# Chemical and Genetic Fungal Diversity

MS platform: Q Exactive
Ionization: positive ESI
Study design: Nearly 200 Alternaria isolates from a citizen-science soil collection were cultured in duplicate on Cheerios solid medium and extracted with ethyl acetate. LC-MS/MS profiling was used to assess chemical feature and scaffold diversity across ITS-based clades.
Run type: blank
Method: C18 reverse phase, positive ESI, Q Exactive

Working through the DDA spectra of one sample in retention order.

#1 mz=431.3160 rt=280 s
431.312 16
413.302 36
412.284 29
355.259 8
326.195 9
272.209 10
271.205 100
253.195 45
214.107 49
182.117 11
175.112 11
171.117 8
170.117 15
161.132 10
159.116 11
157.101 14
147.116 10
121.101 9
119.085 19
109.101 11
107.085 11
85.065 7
Likely formula C27H42O4 ([M+H]+, ion C27H43O4+). Class: Steroids and steroid derivatives. Estimated probability 0.96.
Peaks: 85.065 C5H9O+ | 107.085 C8H11+ | 109.101 C8H13+ | 119.085 C9H11+ | 121.101 C9H13+ | 147.116 C11H15+ | 157.101 C12H13+ | 159.116 C12H15+ | 161.132 C12H17+ | 171.117 C13H15+ | 175.112 C12H15O+ | 253.195 C19H25+ | 271.205 C19H27O+ | 431.312 C27H43O4+ precursor

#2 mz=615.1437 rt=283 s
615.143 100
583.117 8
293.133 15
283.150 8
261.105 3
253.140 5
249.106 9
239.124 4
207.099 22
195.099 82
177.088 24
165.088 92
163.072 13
Not annotated.

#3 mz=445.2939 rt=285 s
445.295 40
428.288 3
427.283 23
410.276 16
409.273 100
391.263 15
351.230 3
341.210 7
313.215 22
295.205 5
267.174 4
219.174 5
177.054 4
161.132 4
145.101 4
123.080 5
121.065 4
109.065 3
Ion formula C27H41O5+; adduct and structure open. Estimated probability 1.00.
Peaks: 123.080 C8H11O+ | 177.054 C10H9O3+ | 219.174 C15H23O+ | 267.174 C19H23O+ | 295.205 C21H27O+ | 313.215 C21H29O2+ | 341.210 C22H29O3+ | 391.263 C27H35O2+ (loss of 3 H2O) | 409.273 C27H37O3+ (loss of 2 H2O) | 427.283 C27H39O4+ (loss of H2O) | 445.295 C27H41O5+ precursor

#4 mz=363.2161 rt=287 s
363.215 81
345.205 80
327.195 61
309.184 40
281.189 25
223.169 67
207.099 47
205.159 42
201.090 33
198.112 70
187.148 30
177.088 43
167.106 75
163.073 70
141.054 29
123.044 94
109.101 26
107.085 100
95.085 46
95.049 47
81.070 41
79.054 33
Likely formula C21H30O5 ([M+H]+, ion C21H31O5+). Class: Prenol lipids. Estimated probability 0.92.
Peaks: 79.054 C6H7+ | 81.070 C6H9+ | 95.049 C6H7O+ | 95.085 C7H11+ | 107.085 C8H11+ | 109.101 C8H13+ | 123.044 C7H7O2+ | 141.054 C7H9O3+ | 167.106 C10H15O2+ | 187.148 C14H19+ | 201.090 C13H13O2+ | 205.159 C14H21O+ | 223.169 C14H23O2+ | 281.189 C20H25O+ (loss of CH6O4) | 309.184 C21H25O2+ (loss of 3 H2O) | 327.195 C21H27O3+ (loss of 2 H2O) | 345.205 C21H29O4+ (loss of H2O) | 363.215 C21H31O5+ precursor
Candidates for C21H30O5 [M+H]+, with the chance of each: Tricycloalternarene K, CC(CCCC(C)C1=CCC2(C)OC3=C(CC12)C(=O)CCC3O)C(=O)O 0.08 | CC(CCCC(C)C1=CCC2(C)OC3=C(CC12)C(=O)C(O)CC3)C(=O)O 0.04 | CC(C=O)=CCCC(C)C1=CCC(C)(O)C1CC1=C(O)CCC(O)C1=O 0.03 | other 0.85

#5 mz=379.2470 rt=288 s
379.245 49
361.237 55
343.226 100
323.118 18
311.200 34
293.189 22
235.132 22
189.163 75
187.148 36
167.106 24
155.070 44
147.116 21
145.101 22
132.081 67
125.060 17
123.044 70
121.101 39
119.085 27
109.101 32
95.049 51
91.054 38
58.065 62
Likely formula C22H34O5 ([M+H]+, ion C22H35O5+). Class: Prenol lipids. Estimated probability 0.95.
Peaks: 91.054 C7H7+ | 95.049 C6H7O+ | 109.101 C8H13+ | 119.085 C9H11+ | 121.101 C9H13+ | 123.044 C7H7O2+ | 125.060 C7H9O2+ | 145.101 C11H13+ | 147.116 C11H15+ | 155.070 C8H11O3+ | 167.106 C10H15O2+ | 187.148 C14H19+ | 189.163 C14H21+ | 235.132 C14H19O3+ | 293.189 C21H25O+ (loss of CH10O4) | 311.200 C21H27O2+ (loss of CH8O3) | 343.226 C22H31O3+ (loss of 2 H2O) | 361.237 C22H33O4+ (loss of H2O) | 379.245 C22H35O5+ precursor

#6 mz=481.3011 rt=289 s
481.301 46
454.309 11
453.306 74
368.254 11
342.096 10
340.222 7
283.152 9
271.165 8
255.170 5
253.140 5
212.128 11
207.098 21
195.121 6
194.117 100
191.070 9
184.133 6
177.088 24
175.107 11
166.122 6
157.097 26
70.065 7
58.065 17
Likely formula C24H40N4O6 ([M+H]+, ion C24H41N4O6+). Class: Peptidomimetics. Estimated probability 0.96.
Peaks: 58.065 C3H8N+ | 70.065 C4H8N+ | 157.097 C7H13N2O2+ | 166.122 C10H16NO+ | 175.107 C7H15N2O3+ | 184.133 C10H18NO2+ | 191.070 C11H11O3+ | 194.117 C11H16NO2+ | 212.128 C11H18NO3+ | 255.170 C13H23N2O3+ | 271.165 C13H23N2O4+ | 340.222 C17H30N3O4+ | 368.254 C19H34N3O4+ | 453.306 C23H41N4O5+ (loss of CO) | 481.301 C24H41N4O6+ precursor

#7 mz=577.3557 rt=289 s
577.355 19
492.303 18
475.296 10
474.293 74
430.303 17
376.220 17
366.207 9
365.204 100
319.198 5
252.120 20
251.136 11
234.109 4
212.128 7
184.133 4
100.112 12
Likely formula C28H50N4O7 ([M+Na]+, ion C28H50N4NaO7+). Estimated probability 0.94.
Peaks: 100.112 C6H14N+ | 212.128 C11H18NO3+ | 234.109 C11H17NNaO3+ | 251.136 C11H20N2NaO3+ | 252.120 C11H19NNaO4+ | 319.198 C16H28N2NaO3+ | 376.220 C18H31N3NaO4+ | 430.303 C23H41N3NaO3+ | 474.293 C24H41N3NaO5+ | 492.303 C24H43N3NaO6+ (loss of C4H7NO) | 577.355 C28H50N4NaO7+ precursor

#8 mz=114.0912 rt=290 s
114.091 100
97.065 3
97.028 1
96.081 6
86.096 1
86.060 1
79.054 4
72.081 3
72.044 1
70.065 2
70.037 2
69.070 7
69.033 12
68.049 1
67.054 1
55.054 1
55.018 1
Ion formula C6H12NO+; adduct and structure open. Estimated probability 1.00.
Peaks: 55.018 C3H3O+ (loss of C3H9N) | 55.054 C4H7+ (loss of C2H5NO) | 67.054 C5H7+ (loss of CH5NO) | 68.049 C4H6N+ (loss of C2H6O) | 69.033 C4H5O+ (loss of C2H7N) | 69.070 C5H9+ (loss of CH3NO) | 70.065 C4H8N+ (loss of C2H4O) | 72.081 C4H10N+ (loss of C2H2O) | 79.054 C6H7+ (loss of H2O + NH3) | 86.060 C4H8NO+ (loss of C2H4) | 86.096 C5H12N+ (loss of CO) | 96.081 C6H10N+ (loss of H2O) | 97.065 C6H9O+ (loss of NH3) | 114.091 C6H12NO+ precursor
